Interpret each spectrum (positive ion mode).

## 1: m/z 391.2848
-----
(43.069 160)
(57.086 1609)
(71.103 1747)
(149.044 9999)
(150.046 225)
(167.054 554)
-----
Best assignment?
No annotation.

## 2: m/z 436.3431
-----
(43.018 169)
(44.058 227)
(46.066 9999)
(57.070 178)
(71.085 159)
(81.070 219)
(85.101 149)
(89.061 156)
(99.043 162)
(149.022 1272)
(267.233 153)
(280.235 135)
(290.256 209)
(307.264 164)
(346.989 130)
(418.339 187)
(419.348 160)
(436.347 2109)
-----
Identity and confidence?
Unassigned.

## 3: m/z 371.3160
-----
(43.055 475)
(55.055 452) [C4H7+]
(57.070 2849) [C4H9+ (*CCCC)]
(71.086 2846) [C5H11+]
(73.047 164)
(83.049 445) [C5H7O+]
(101.060 5122) [C5H9O2+]
(111.044 8647) [C6H7O2+]
(129.055 9999) [C6H9O3+]
(147.064 350)
-----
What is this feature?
[M+H]+, C22H42O4, CCCCC(CC)COC(=O)CCCCC(=O)OCC(CC)CCCC, Di(2-ethylhexyl) adipate [level 2] A positional isomer or stereoisomer could give the same spectrum. Compound class: Lipids and lipid-like molecules > Fatty Acyls. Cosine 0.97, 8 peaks.

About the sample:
Species: Homo sapiens
MS platform: 6545 Q-TOF LC/MS
Data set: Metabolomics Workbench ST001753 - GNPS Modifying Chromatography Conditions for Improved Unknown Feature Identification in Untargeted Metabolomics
Tags: GNPS
